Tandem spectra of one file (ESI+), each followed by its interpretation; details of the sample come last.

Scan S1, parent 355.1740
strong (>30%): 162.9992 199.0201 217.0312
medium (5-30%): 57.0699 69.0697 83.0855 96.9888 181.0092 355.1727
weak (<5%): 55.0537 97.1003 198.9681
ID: Main product ions: 217.0312 C6H10NaO7+, 199.0201 C6H8NaO6+. Likely formula C16H28O7 ([M+Na]+, ion C16H28NaO7+). Class: Organooxygen compounds. (p = 0.97).
Structure candidates for C16H28O7 [M+Na]+, most likely first: 42% CC1CCC(C(C)C)C(OC2OC(C(=O)O)C(O)C(O)C2O)C1 | 58% not listed

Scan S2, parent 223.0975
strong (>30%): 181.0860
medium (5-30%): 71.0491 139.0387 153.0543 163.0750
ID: Ion formula C12H15O4+; adduct and structure open. Class: Fatty Acyls. (p = 1.00).

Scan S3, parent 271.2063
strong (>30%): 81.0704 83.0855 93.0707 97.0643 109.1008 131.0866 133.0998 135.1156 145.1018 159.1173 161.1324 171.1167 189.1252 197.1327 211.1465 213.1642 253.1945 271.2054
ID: Ion formula C19H27O+; adduct and structure open. Class: Steroids and steroid derivatives. (p = 1.00).
Structure candidates, most likely first: 25% CC12CCC3C(C=CC4=CCCCC43C)C1CCC2=O as [M+H]+ | 10% Dehydroepiandrosterone, CC12CCC3C(CC=C4CC(O)CCC43C)C1CCC2=O as [M+H-H2O]+ | 4% CC12CCC3C(C(O)C=C4CCCCC43C)C1CCC2=O as [M+H-H2O]+ | 61% not listed

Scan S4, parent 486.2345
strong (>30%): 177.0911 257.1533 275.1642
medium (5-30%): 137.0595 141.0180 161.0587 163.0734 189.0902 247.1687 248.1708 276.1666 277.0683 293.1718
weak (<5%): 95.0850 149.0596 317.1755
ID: Fragments: 275.1642 C17H23O3+, 177.0911 C11H13O2+. Likely formula C23H32O10 ([M+NH4]+, ion C23H36NO10+). (p = 0.96).

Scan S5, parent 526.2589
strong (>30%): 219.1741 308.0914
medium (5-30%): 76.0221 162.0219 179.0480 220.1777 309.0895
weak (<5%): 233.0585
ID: Assigned ions: 308.0914 C10H18N3O6S+, 219.1741 C15H23O+, 162.0219 C5H8NO3S+. Likely formula C25H39N3O7S ([M+H]+, ion C25H40N3O7S+). Class: Carboxylic acids and derivatives. (p = 0.93).
Structure candidates for C25H39N3O7S [M+H]+, most likely first: 30% CC(C)(C)c1cc(CSCC(NC(=O)CCC(N)C(=O)O)C(=O)NCC(=O)O)cc(C(C)(C)C)c1O | 70% not listed

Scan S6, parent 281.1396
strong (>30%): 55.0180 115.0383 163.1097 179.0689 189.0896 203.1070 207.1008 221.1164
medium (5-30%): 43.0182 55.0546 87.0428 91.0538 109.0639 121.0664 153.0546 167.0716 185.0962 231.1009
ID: Fragment formulas: 221.1164 C13H17O3+, 203.1070 C13H15O2+, 115.0383 C5H7O3+. Ion formula C15H21O5+; adduct and structure open. (p = 0.99).

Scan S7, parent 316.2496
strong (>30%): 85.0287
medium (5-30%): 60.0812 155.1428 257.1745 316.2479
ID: The precursor loses C3H9N (trimethylamine) to 257.1745. Diagnostic: 85.0287 acylcarnitine marker, 60.0812 protonated trimethylamine. C17H33NO4, seen as [M+H]+: CAR 10:0.

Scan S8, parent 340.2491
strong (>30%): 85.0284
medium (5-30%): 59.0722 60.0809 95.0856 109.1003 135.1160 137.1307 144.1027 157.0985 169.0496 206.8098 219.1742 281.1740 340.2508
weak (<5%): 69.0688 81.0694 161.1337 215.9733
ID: Fragments: 281.1740 C16H25O4+, 219.1742 C15H23O+, 85.0284 C4H5O2+. [M+H]+ of CAR 12:2, C19H33NO4 (rule-based lipid annotation).

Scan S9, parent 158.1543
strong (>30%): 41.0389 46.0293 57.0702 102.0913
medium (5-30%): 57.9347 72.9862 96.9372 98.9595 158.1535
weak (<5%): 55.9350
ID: Fragment formulas: 102.0913 C5H12NO+, 57.0702 C4H9+, 46.0293 CH4NO+, 41.0389 C3H5+. Likely formula C9H19NO ([M+H]+, ion C9H20NO+). (p = 0.97).
Structure candidates for C9H19NO [M+H]+, most likely first: 17% N,N-dibutylformamide, CCCCN(C=O)CCCC | 6% N,N-bis(2-methylpropyl)formamide, CC(C)CN(C=O)CC(C)C | 77% not listed

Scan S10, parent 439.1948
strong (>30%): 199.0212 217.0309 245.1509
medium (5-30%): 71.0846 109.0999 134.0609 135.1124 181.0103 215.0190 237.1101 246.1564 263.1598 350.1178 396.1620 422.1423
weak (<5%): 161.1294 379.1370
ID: Main product ions: 245.1509 C14H22NaO2+, 217.0309 C6H10NaO7+, 199.0212 C6H8NaO6+. Likely formula C20H32O9 ([M+Na]+, ion C20H32NaO9+). (p = 0.94).

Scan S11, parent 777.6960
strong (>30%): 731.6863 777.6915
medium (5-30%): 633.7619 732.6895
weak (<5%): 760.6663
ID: Ion formula C47H94NaO6+; adduct and structure open. Class: Carboxylic acids and derivatives. (p = 0.92).

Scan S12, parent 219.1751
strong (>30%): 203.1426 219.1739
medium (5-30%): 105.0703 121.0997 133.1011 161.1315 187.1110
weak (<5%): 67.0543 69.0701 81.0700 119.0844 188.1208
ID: Assigned ions: 203.1426 C14H19O+, 161.1315 C12H17+, 133.1011 C10H13+. Ion formula C15H23O+; adduct and structure open. Class: Benzene and substituted derivatives. (p = 1.00).

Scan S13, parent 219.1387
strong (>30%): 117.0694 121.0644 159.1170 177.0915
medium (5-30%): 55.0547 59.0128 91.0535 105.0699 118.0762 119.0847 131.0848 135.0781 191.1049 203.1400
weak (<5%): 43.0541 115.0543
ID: Fragment formulas: 159.1170 C12H15+, 121.0644 C8H9O+. Ion formula C14H19O2+; adduct and structure open. (p = 1.00).

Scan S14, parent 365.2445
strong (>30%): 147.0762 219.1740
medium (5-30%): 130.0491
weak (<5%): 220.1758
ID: Peaks explained: 219.1740 C15H23O+, 147.0762 C5H11N2O3+. Likely formula C20H32N2O4 ([M+H]+, ion C20H33N2O4+). Class: Carboxylic acids and derivatives. (p = 0.99).
Structure candidates for C20H32N2O4 [M+H]+, most likely first: 22% CC(C)(C)c1cc(CNC(CCC(N)=O)C(=O)O)cc(C(C)(C)C)c1O (in silico) | 78% not listed

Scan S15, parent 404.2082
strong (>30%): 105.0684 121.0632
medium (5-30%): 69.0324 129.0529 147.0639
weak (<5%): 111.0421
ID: Prazobind, C23H27N5O3, [M+H-H2O]+, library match (level 2). SMILES COc1cc2nc(N3CCN(C(=O)C4=CC5C=CC4CC5)CC3)nc(N)c2cc1OC. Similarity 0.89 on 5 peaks.

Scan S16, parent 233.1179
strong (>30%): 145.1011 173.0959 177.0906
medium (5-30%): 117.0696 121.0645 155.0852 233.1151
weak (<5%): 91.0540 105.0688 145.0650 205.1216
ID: Main product ions: 173.0959 C12H13O+, 145.1011 C11H13+. Level 3: related to the [M+H-H2O]+ ion of Ibuprofen carboxy acid, CC(Cc1ccc(C(C)C(=O)O)cc1)C(=O)O, with +CH2 (+14.0157 Da). That gives C14H17O3+. Likely change: one more CH2 (methylated form or homolog). The formula is firmer than the structure. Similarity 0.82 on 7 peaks.

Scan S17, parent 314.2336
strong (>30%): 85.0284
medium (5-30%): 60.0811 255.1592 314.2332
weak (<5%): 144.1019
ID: Neutral losses: C3H9N (trimethylamine) to 255.1592. Marker ions: 85.0284 acylcarnitine marker, 60.0811 protonated trimethylamine. C17H32NO4, seen as [M]+: CAR 10:1. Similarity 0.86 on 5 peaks.

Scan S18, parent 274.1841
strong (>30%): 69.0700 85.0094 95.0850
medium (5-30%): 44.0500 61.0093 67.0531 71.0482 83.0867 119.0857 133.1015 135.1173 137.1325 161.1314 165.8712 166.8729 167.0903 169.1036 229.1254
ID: Assigned ions: 95.0850 C7H11+, 69.0700 C5H9+. Ion formula C14H28NO2S+; adduct and structure open. (p = 0.99).

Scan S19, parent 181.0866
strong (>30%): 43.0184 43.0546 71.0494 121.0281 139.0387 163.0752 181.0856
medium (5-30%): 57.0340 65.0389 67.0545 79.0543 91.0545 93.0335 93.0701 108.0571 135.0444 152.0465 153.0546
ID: Main product ions: 139.0387 C7H7O3+, 121.0281 C7H5O2+, 71.0494 C4H7O+, 43.0546 C3H7+. Ion formula C10H13O3+; adduct and structure open. May be an in-source fragment. (p = 1.00).

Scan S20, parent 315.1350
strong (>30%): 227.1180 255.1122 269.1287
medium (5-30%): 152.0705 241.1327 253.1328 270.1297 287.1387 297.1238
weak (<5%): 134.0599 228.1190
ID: Fragment formulas: 255.1122 C15H15N2O2+, 227.1180 C14H15N2O+. Likely formula C17H18N2O4 ([M+H]+, ion C17H19N2O4+). (p = 0.92).
Structure candidates for C17H18N2O4 [M+H]+, most likely first: 18% C=CC1=C(C)C(=O)NC1=Cc1[nH]c(C=O)c(CCC(=O)O)c1C | 9% C=CC1=C(C)C(=Cc2[nH]c(C=O)c(CCC(=O)O)c2C)NC1=O | 73% not listed

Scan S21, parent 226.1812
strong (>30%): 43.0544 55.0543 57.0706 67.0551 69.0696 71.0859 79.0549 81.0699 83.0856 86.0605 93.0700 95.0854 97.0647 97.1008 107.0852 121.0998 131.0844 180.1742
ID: Peaks explained: 83.0856 C6H11+, 81.0699 C6H9+, 69.0696 C5H9+, 55.0543 C4H7+. Ion formula C13H24NO2+; adduct and structure open. (p = 1.00).

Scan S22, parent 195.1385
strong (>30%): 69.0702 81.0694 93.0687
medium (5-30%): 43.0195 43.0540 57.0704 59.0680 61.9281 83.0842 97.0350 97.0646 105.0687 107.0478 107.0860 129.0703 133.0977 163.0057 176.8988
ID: Main product ions: 81.0694 C6H9+, 69.0702 C5H9+, 43.0540 C3H7+. Ion formula C12H19O2+; adduct and structure open. (p = 1.00).
Structure candidates for C12H18O2 [M+H]+, most likely first: 35% C=C(C)C1CC=C(C)C(OC(C)=O)C1 | 7% 2-(4-prop-1-en-2-ylcyclohexen-1-yl)ethyl formate, C=C(C)C1CC=C(CCOC=O)CC1 | 7% C=C1C(OC(C)=O)CC2(C(C)C)CC12 | 51% not listed

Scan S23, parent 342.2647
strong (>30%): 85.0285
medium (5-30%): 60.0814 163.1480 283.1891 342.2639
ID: Fragment formulas: 283.1891 C16H27O4+, 85.0285 C4H5O2+, 60.0814 C3H10N+. [M+H]+ of CAR 12:1, C19H35NO4 (rule-based lipid annotation).

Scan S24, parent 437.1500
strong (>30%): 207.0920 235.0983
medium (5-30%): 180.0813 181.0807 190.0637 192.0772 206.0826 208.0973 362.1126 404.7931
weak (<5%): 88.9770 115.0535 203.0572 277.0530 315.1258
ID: Fragment formulas: 235.0983 C14H11N4+, 207.0920 C14H11N2+, 190.0637 C8H13ClNO2+, 180.0813 C13H10N+. [M+H]+ of C22H21ClN6O2. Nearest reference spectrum Losartan carboxylic acid, CCCCc1nc(Cl)c(C(=O)O)n1Cc1ccc(-c2ccccc2-c2nn[nH]n2)cc1; the fit is partial, so an isomer is as likely. Class: Benzenoids > Benzene and substituted derivatives. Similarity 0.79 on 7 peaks.

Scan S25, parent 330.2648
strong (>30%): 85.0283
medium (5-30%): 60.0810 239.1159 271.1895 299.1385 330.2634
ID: Fragment formulas: 271.1895 C15H27O4+, 85.0283 C4H5O2+, 60.0810 C3H10N+. CAR 11:0, C18H35NO4, [M+H]+; acylcarnitine by its class-specific fragments. The spectrum gives chain length, not branching or attachment site.

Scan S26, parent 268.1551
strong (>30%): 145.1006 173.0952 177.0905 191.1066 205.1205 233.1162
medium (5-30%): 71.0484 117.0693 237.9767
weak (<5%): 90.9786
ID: Fragments: 233.1162 C14H17O3+, 177.0905 C11H13O2+, 173.0952 C12H13O+, 145.1006 C11H13+. Likely formula C14H18O4 ([M+NH4]+, ion C14H22NO4+). (p = 0.96).
Structure candidates for C14H18O4 [M+NH4]+, most likely first: 17% COC(=O)C(C)c1ccc(CC(C)C(=O)O)cc1 (in silico) | 83% not listed

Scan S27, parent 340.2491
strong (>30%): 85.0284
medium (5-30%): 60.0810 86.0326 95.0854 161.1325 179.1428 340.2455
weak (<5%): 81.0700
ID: Fragments are those of a acylcarnitine. Mass fits CAR 12:2, C19H33NO4, as [M+H]+.

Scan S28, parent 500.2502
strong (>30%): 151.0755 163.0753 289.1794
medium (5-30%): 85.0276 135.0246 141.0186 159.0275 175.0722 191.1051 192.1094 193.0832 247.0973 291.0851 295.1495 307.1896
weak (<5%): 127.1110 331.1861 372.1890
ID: Assigned ions: 289.1794 C18H25O3+, 163.0753 C10H11O2+, 151.0755 C9H11O2+, 141.0186 C6H5O4+. Likely formula C24H34O10 ([M+NH4]+, ion C24H38NO10+). (p = 0.94).

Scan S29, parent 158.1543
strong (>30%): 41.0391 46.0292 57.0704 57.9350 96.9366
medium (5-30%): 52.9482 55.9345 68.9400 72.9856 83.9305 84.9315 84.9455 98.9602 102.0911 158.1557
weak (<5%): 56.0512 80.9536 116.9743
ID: Fragment formulas: 57.0704 C4H9+, 46.0292 CH4NO+. Likely formula C9H19NO ([M+H]+, ion C9H20NO+). (p = 0.95).
Structure candidates for C9H19NO [M+H]+, most likely first: 17% N,N-dibutylformamide, CCCCN(C=O)CCCC | 6% N,N-bis(2-methylpropyl)formamide, CC(C)CN(C=O)CC(C)C | 77% not listed

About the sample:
Organism: Homo sapiens
MS platform: 6545 Q-TOF LC/MS
Dose: 10 uL injection
Study: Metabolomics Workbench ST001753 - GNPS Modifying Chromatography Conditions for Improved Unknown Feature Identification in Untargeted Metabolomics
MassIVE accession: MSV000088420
